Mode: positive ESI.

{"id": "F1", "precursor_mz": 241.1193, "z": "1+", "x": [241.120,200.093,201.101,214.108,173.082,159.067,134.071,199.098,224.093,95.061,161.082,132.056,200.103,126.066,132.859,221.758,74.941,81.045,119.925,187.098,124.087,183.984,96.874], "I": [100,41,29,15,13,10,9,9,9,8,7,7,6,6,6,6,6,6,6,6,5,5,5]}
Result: Composition C12H13N6+; not identified further. Another ion of the same compound would help confirm this. (p = 0.97). Eluted at 18.5 min.
Fragment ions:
- 81.045 C4H5N2+ (C8H8N4 lost)
- 95.061 C5H7N2+ (C7H6N4 lost)
- 124.087 C6H10N3+ (C6H3N3 lost)
- 132.056 C7H6N3+ (C5H7N3 lost)
- 134.071 C7H8N3+ (C5H5N3 lost)
- 159.067 C8H7N4+ (C4H6N2 lost)
- 161.082 C8H9N4+ (C4H4N2 lost)
- 173.082 C9H9N4+ (C3H4N2 lost)
- 187.098 C10H11N4+ (C2H2N2 lost)
- 199.098 C11H11N4+ (CH2N2 lost)
- 200.093 C10H10N5+ (C2H3N lost)
- 201.101 C10H11N5+•
- 224.093 C12H10N5+ (NH3 lost)
- 241.120 precursor

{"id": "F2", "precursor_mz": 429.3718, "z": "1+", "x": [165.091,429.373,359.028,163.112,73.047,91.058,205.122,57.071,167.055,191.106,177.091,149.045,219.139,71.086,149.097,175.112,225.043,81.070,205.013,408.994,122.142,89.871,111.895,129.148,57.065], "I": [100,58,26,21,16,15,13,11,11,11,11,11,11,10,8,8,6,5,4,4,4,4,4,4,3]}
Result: Composition C29H49O2+; not identified further. (p = 0.96). Eluted at 18.5 min.
Fragment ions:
- 57.071 C4H9+
- 71.086 C5H11+
- 81.070 C6H9+
- 149.097 C10H13O+
- 163.112 C11H15O+
- 165.091 C10H13O2+
- 175.112 C12H15O+
- 177.091 C11H13O2+
- 191.106 C12H15O2+
- 205.122 C13H17O2+
- 219.139 C14H19O2+
- 429.373 precursor

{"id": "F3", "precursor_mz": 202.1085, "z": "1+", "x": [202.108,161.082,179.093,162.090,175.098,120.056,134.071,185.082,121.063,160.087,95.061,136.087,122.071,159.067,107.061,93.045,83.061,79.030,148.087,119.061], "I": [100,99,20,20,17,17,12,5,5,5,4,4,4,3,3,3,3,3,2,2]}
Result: Composition C10H12N5+; not identified further. (p = 0.99). Eluted at 18.5 min.
Fragment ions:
- 95.061 C5H7N2+ (C5H5N3 lost)
- 120.056 C6H6N3+ (C4H6N2 lost)
- 134.071 C7H8N3+ (C3H4N2 lost)
- 136.087 C7H10N3+ (C3H2N2 lost)
- 160.087 C9H10N3+ (CH2N2 lost)
- 161.082 C8H9N4+ (C2H3N lost)
- 162.090 C8H10N4+•
- 175.098 C9H11N4+ (HCN lost)
- 185.082 C10H9N4+ (NH3 lost)
- 202.108 precursor

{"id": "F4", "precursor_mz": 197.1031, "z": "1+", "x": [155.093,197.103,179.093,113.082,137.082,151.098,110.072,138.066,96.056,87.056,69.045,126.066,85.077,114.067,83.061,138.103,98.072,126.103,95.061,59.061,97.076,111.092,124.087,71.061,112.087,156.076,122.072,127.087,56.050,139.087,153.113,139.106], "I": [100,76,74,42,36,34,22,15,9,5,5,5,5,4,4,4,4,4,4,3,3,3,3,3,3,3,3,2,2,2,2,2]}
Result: Likely formula C8H12N4O2 ([M+H]+, ion C8H13N4O2+). (p = 0.88). Eluted at 18.6 min.
Fragment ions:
- 69.045 C3H5N2+ (C5H8N2O2 lost)
- 83.061 C4H7N2+ (C4H6N2O2 lost)
- 85.077 C4H9N2+ (C4H4N2O2 lost)
- 87.056 C3H7N2O+ (C5H6N2O lost)
- 96.056 C4H6N3+ (C4H7NO2 lost)
- 110.072 C5H8N3+ (C3H5NO2 lost)
- 113.082 C4H9N4+ (C4H4O2 lost)
- 114.067 C4H8N3O+ (C4H5NO lost)
- 126.066 C5H8N3O+ (C3H5NO lost)
- 137.082 C6H9N4+ (C2H4O2 lost)
- 138.066 C6H8N3O+ (C2H5NO lost)
- 138.103 C7H12N3+ (CHNO2 lost)
- 151.098 C7H11N4+ (CH2O2 lost)
- 155.093 C6H11N4O+ (C2H2O lost)
- 179.093 C8H11N4O+ (H2O lost)
- 197.103 precursor

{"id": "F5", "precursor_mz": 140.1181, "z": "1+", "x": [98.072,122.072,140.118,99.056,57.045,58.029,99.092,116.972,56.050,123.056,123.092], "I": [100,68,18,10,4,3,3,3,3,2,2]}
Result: Composition C7H14N3+; not identified further. (p = 1.00). Eluted at 18.6 min.
Fragment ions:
- 57.045 C2H5N2+ (C5H9N lost)
- 98.072 C4H8N3+ (C3H6 lost)
- 140.118 precursor

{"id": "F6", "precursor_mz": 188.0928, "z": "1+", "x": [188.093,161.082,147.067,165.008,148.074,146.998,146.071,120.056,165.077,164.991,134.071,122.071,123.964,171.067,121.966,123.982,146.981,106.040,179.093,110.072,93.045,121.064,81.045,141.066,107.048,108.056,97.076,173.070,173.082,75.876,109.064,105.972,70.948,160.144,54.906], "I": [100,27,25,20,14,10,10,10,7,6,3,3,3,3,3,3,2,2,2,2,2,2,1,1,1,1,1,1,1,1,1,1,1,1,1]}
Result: Composition C9H10N5+; not identified further. (p = 0.98). Eluted at 18.6 min.
Fragment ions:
- 81.045 C4H5N2+ (C5H5N3 lost)
- 93.045 C5H5N2+ (C4H5N3 lost)
- 106.040 C5H4N3+ (C4H6N2 lost)
- 108.056 C5H6N3+ (C4H4N2 lost)
- 110.072 C5H8N3+ (C4H2N2 lost)
- 120.056 C6H6N3+ (C3H4N2 lost)
- 122.071 C6H8N3+ (C3H2N2 lost)
- 134.071 C7H8N3+ (C2H2N2 lost)
- 146.071 C8H8N3+ (CH2N2 lost)
- 147.067 C7H7N4+ (C2H3N lost)
- 148.074 C7H8N4+•
- 161.082 C8H9N4+ (HCN lost)
- 171.067 C9H7N4+ (NH3 lost)
- 188.093 precursor

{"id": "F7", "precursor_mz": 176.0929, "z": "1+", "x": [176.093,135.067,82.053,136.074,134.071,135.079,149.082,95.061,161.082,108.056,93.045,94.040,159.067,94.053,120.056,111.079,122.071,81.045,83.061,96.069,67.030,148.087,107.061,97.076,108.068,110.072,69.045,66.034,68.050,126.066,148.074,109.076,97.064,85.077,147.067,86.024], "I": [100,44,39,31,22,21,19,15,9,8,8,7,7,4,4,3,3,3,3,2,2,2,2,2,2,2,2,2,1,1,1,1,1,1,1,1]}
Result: Composition C8H10N5+; not identified further. Possibly formed in the source. (p = 0.99). Eluted at 18.6 min.
Fragment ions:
- 67.030 C3H3N2+ (C5H7N3 lost)
- 69.045 C3H5N2+ (C5H5N3 lost)
- 81.045 C4H5N2+ (C4H5N3 lost)
- 83.061 C4H7N2+ (C4H3N3 lost)
- 93.045 C5H5N2+ (C3H5N3 lost)
- 94.040 C4H4N3+ (C4H6N2 lost)
- 95.061 C5H7N2+ (C3H3N3 lost)
- 107.061 C6H7N2+ (C2H3N3 lost)
- 108.056 C5H6N3+ (C3H4N2 lost)
- 110.072 C5H8N3+ (C3H2N2 lost)
- 120.056 C6H6N3+ (C2H4N2 lost)
- 122.071 C6H8N3+ (C2H2N2 lost)
- 134.071 C7H8N3+ (CH2N2 lost)
- 135.067 C6H7N4+ (C2H3N lost)
- 135.079 C7H9N3+•
- 136.074 C6H8N4+•
- 149.082 C7H9N4+ (HCN lost)
- 159.067 C8H7N4+ (NH3 lost)
- 176.093 precursor

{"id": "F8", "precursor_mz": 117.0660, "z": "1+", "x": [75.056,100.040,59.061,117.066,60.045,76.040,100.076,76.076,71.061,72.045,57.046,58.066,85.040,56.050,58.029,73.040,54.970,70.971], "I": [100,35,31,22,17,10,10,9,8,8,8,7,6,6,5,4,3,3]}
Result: Likely formula C4H8N2O2 ([M+H]+, ion C4H9N2O2+). Likely class: Carboxylic acids and derivatives. (p = 0.87). Eluted at 18.6 min.
Structure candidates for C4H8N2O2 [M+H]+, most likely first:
- N-acetyl-2-aminoacetamide, CC(=O)NC(=O)CN (0.11)
- N-Acetylglycinamide, CC(=O)NCC(N)=O (0.09)
- other (0.80)
Fragment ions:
- 56.050 C3H6N+ (CH3NO2 lost)
- 57.046 C2H5N2+ (C2H4O2 lost)
- 58.029 C2H4NO+ (C2H5NO lost)
- 58.066 C3H8N+ (CHNO2 lost)
- 59.061 C2H7N2+ (C2H2O2 lost)
- 60.045 C2H6NO+ (C2H3NO lost)
- 71.061 C3H7N2+ (CH2O2 lost)
- 72.045 C3H6NO+ (CH3NO lost)
- 75.056 C2H7N2O+ (C2H2O lost)
- 76.040 C2H6NO2+ (C2H3N lost)
- 85.040 C3H5N2O+ (CH4O lost)
- 100.040 C4H6NO2+ (NH3 lost)
- 117.066 precursor

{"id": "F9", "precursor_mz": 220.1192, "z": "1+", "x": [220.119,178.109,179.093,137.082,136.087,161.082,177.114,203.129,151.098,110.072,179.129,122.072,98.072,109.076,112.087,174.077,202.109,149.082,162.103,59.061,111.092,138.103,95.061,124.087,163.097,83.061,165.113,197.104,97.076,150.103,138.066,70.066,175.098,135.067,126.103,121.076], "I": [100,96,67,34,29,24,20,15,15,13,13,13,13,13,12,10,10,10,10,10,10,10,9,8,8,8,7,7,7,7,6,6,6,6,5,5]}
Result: Best ion formula, uncertain: C10H14N5O+. (p = 0.69). Eluted at 18.6 min.
Fragment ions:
- 59.061 C2H7N2+ (C8H7N3O lost)
- 70.066 C4H8N+ (C6H6N4O lost)
- 83.061 C4H7N2+ (C6H7N3O lost)
- 95.061 C5H7N2+ (C5H7N3O lost)
- 97.076 C5H9N2+ (C5H5N3O lost)
- 98.072 C4H8N3+ (C6H6N2O lost)
- 109.076 C6H9N2+ (C4H5N3O lost)
- 110.072 C5H8N3+ (C5H6N2O lost)
- 111.092 C6H11N2+ (C4H3N3O lost)
- 112.087 C5H10N3+ (C5H4N2O lost)
- 121.076 C7H9N2+ (C3H5N3O lost)
- 122.072 C6H8N3+ (C4H6N2O lost)
- 124.087 C6H10N3+ (C4H4N2O lost)
- 126.103 C6H12N3+ (C4H2N2O lost)
- 135.067 C6H7N4+ (C4H7NO lost)
- 136.087 C7H10N3+ (C3H4N2O lost)
- 137.082 C6H9N4+ (C4H5NO lost)
- 138.066 C6H8N3O+ (C4H6N2 lost)
- 138.103 C7H12N3+ (C3H2N2O lost)
- 149.082 C7H9N4+ (C3H5NO lost)
- 150.103 C8H12N3+ (C2H2N2O lost)
- 151.098 C7H11N4+ (C3H3NO lost)
- 161.082 C8H9N4+ (C2H5NO lost)
- 162.103 C9H12N3+ (CH2N2O lost)
- 163.097 C8H11N4+ (C2H3NO lost)
- 165.113 C8H13N4+ (C2HNO lost)
- 174.077 C8H8N5+ (C2H6O lost)
- 175.098 C9H11N4+ (CH3NO lost)
- 178.109 C8H12N5+ (C2H2O lost)
- 179.093 C8H11N4O+ (C2H3N lost)
- 202.109 C10H12N5+ (H2O lost)
- 220.119 precursor

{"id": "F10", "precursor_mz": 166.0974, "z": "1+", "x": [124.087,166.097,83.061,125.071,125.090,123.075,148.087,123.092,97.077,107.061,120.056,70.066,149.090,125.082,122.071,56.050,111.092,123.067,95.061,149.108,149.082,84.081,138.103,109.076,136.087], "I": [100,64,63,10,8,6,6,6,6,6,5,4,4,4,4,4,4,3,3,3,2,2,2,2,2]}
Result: Likely formula C8H11N3O ([M+H]+, ion C8H12N3O+). (p = 0.94). Eluted at 18.7 min.
Structure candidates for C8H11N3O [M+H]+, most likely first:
- N-(2,5-dimethylpyrimidin-4-yl)acetamide, CC(=O)Nc1nc(C)ncc1C (in silico) (0.07)
- CC(=O)Nc1cnc(C)nc1C (in silico) (0.04)
- other (0.89)
Fragment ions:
- 70.066 C4H8N+ (C4H4N2O lost)
- 83.061 C4H7N2+ (C4H5NO lost)
- 97.077 C5H9N2+ (C3H3NO lost)
- 107.061 C6H7N2+ (C2H5NO lost)
- 120.056 C6H6N3+ (C2H6O lost)
- 123.092 C7H11N2+ (HNCO lost)
- 124.087 C6H10N3+ (C2H2O lost)
- 125.071 C6H9N2O+ (C2H3N lost)
- 148.087 C8H10N3+ (H2O lost)
- 166.097 precursor

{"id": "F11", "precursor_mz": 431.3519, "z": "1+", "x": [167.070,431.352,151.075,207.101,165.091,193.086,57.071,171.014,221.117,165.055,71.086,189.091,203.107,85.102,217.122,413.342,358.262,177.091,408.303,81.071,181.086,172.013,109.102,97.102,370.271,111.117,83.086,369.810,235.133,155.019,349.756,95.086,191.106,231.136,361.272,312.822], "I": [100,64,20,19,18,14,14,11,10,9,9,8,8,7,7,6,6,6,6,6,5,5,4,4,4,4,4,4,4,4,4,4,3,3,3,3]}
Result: Composition C28H47O3+; not identified further. (p = 0.99). Eluted at 18.7 min.
Fragment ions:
- 57.071 C4H9+
- 71.086 C5H11+
- 81.071 C6H9+
- 83.086 C6H11+
- 85.102 C6H13+
- 97.102 C7H13+
- 109.102 C8H13+
- 111.117 C8H15+
- 151.075 C9H11O2+
- 165.055 C9H9O3+
- 165.091 C10H13O2+
- 167.070 C9H11O3+
- 177.091 C11H13O2+
- 181.086 C10H13O3+
- 189.091 C12H13O2+
- 193.086 C11H13O3+
- 203.107 C13H15O2+
- 207.101 C12H15O3+
- 217.122 C14H17O2+
- 221.117 C13H17O3+
- 413.342 C28H45O2+ (H2O lost)
- 431.352 precursor

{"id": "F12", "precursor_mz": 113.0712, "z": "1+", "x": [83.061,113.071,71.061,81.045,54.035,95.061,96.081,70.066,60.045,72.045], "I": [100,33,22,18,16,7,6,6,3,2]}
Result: Composition C5H9N2O+; not identified further. (p = 1.00). Eluted at 18.7 min.
Fragment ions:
- 54.035 C3H4N+ (C2H5NO lost)
- 70.066 C4H8N+ (HNCO lost)
- 71.061 C3H7N2+ (C2H2O lost)
- 81.045 C4H5N2+ (CH4O lost)
- 83.061 C4H7N2+ (CH2O lost)
- 95.061 C5H7N2+ (H2O lost)
- 113.071 precursor

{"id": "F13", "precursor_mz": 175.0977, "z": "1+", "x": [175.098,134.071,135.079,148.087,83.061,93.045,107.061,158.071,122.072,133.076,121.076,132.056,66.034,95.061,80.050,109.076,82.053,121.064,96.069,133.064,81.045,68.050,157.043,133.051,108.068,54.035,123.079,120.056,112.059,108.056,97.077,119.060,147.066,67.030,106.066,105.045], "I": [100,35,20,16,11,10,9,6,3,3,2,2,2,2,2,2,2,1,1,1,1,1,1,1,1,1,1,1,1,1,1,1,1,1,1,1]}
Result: Composition C9H11N4+; not identified further. (p = 0.97). Eluted at 18.8 min.
Fragment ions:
- 66.034 C4H4N+ (C5H7N3 lost)
- 80.050 C5H6N+ (C4H5N3 lost)
- 83.061 C4H7N2+ (C5H4N2 lost)
- 93.045 C5H5N2+ (C4H6N2 lost)
- 95.061 C5H7N2+ (C4H4N2 lost)
- 107.061 C6H7N2+ (C3H4N2 lost)
- 109.076 C6H9N2+ (C3H2N2 lost)
- 121.076 C7H9N2+ (C2H2N2 lost)
- 122.072 C6H8N3+ (C3H3N lost)
- 132.056 C7H6N3+ (C2H5N lost)
- 133.076 C8H9N2+ (CH2N2 lost)
- 134.071 C7H8N3+ (C2H3N lost)
- 135.079 C7H9N3+•
- 148.087 C8H10N3+ (HCN lost)
- 158.071 C9H8N3+ (NH3 lost)
- 175.098 precursor

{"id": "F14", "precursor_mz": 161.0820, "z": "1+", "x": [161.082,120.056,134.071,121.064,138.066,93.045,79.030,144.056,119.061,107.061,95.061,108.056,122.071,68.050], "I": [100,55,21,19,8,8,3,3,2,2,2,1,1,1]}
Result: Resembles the [M+H-H2O]+ spectrum of a known compound (CCc1noc(C2CN=CNC2)n1, m/z 163.0978); the precursor differs by -H2. That gives C8H9N4+. Treat the relationship as a lead only. Eluted at 18.8 min.
Fragment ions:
- 79.030 C4H3N2+ (C4H6N2 lost)
- 93.045 C5H5N2+ (C3H4N2 lost)
- 95.061 C5H7N2+ (C3H2N2 lost)
- 119.061 C7H7N2+ (CH2N2 lost)
- 120.056 C6H6N3+ (C2H3N lost)
- 121.064 C6H7N3+•
- 122.071 C6H8N3+ (C2HN lost)
- 134.071 C7H8N3+ (HCN lost)
- 161.082 precursor

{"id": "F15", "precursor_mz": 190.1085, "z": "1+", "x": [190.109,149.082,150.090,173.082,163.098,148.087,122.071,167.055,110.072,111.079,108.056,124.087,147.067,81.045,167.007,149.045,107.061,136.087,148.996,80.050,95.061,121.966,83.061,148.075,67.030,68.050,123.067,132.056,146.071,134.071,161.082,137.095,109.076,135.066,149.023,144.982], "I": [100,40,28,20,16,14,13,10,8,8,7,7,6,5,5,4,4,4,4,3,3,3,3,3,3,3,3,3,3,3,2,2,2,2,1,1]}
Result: Composition C9H12N5+; not identified further. (p = 0.99). Eluted at 18.8 min.
Fragment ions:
- 67.030 C3H3N2+ (C6H9N3 lost)
- 68.050 C4H6N+ (C5H6N4 lost)
- 80.050 C5H6N+ (C4H6N4 lost)
- 81.045 C4H5N2+ (C5H7N3 lost)
- 83.061 C4H7N2+ (C5H5N3 lost)
- 95.061 C5H7N2+ (C4H5N3 lost)
- 107.061 C6H7N2+ (C3H5N3 lost)
- 108.056 C5H6N3+ (C4H6N2 lost)
- 110.072 C5H8N3+ (C4H4N2 lost)
- 122.071 C6H8N3+ (C3H4N2 lost)
- 123.067 C5H7N4+ (C4H5N lost)
- 124.087 C6H10N3+ (C3H2N2 lost)
- 132.056 C7H6N3+ (C2H6N2 lost)
- 134.071 C7H8N3+ (C2H4N2 lost)
- 136.087 C7H10N3+ (C2H2N2 lost)
- 146.071 C8H8N3+ (CH4N2 lost)
- 147.067 C7H7N4+ (C2H5N lost)
- 148.087 C8H10N3+ (CH2N2 lost)
- 149.082 C7H9N4+ (C2H3N lost)
- 150.090 C7H10N4+•
- 161.082 C8H9N4+ (CH3N lost)
- 163.098 C8H11N4+ (HCN lost)
- 173.082 C9H9N4+ (NH3 lost)
- 190.109 precursor

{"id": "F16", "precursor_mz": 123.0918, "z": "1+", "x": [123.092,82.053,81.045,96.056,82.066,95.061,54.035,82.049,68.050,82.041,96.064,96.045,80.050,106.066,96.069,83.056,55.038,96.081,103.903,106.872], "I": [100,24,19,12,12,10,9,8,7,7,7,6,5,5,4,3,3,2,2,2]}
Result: Composition C7H11N2+; not identified further. (p = 0.96). Eluted at 18.8 min.
Fragment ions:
- 54.035 C3H4N+ (C4H7N lost)
- 68.050 C4H6N+ (C3H5N lost)
- 80.050 C5H6N+ (C2H5N lost)
- 81.045 C4H5N2+ (C3H6 lost)
- 82.066 C5H8N+ (C2H3N lost)
- 95.061 C5H7N2+ (C2H4 lost)
- 96.081 C6H10N+ (HCN lost)
- 106.066 C7H8N+ (NH3 lost)
- 123.092 precursor

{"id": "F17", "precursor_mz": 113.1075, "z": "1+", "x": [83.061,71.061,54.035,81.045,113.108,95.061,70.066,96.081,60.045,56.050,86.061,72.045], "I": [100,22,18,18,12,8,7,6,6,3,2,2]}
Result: Likely formula C6H12N2 ([M+H]+, ion C6H13N2+). (p = 0.97). Eluted at 18.8 min.
Fragment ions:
- 54.035 C3H4N+ (C3H9N lost)
- 70.066 C4H8N+ (C2H5N lost)
- 71.061 C3H7N2+ (C3H6 lost)
- 83.061 C4H7N2+ (C2H6 lost)
- 96.081 C6H10N+ (NH3 lost)
- 113.108 precursor

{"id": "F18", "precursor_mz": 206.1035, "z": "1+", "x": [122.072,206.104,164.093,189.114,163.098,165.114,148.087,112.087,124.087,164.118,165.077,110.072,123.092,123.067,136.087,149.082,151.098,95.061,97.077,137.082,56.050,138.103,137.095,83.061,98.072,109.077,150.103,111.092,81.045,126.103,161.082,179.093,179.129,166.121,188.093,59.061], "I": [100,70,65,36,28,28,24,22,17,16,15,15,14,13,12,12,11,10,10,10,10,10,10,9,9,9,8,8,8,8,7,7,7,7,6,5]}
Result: Composition C9H12N5O+; not identified further. Another ion of the same compound would help confirm this. (p = 0.97). Eluted at 18.8 min.
Fragment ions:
- 56.050 C3H6N+ (C6H6N4O lost)
- 59.061 C2H7N2+ (C7H5N3O lost)
- 81.045 C4H5N2+ (C5H7N3O lost)
- 83.061 C4H7N2+ (C5H5N3O lost)
- 95.061 C5H7N2+ (C4H5N3O lost)
- 97.077 C5H9N2+ (C4H3N3O lost)
- 98.072 C4H8N3+ (C5H4N2O lost)
- 109.077 C6H9N2+ (C3H3N3O lost)
- 110.072 C5H8N3+ (C4H4N2O lost)
- 111.092 C6H11N2+ (C3HN3O lost)
- 112.087 C5H10N3+ (C4H2N2O lost)
- 122.072 C6H8N3+ (C3H4N2O lost)
- 123.067 C5H7N4+ (C4H5NO lost)
- 123.092 C7H11N2+ (C2HN3O lost)
- 124.087 C6H10N3+ (C3H2N2O lost)
- 136.087 C7H10N3+ (C2H2N2O lost)
- 137.082 C6H9N4+ (C3H3NO lost)
- 138.103 C7H12N3+ (C2N2O lost)
- 148.087 C8H10N3+ (CH2N2O lost)
- 149.082 C7H9N4+ (C2H3NO lost)
- 150.103 C8H12N3+ (CN2O lost)
- 151.098 C7H11N4+ (C2HNO lost)
- 161.082 C8H9N4+ (CH3NO lost)
- 163.098 C8H11N4+ (HNCO lost)
- 164.093 C7H10N5+ (C2H2O lost)
- 165.077 C7H9N4O+ (C2H3N lost)
- 179.093 C8H11N4O+ (HCN lost)
- 188.093 C9H10N5+ (H2O lost)
- 206.104 precursor

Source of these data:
Instrument: Q Exactive
Run type: blank
Method: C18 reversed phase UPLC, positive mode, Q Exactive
Data set: Massive Cotton pos gutcontent faeces
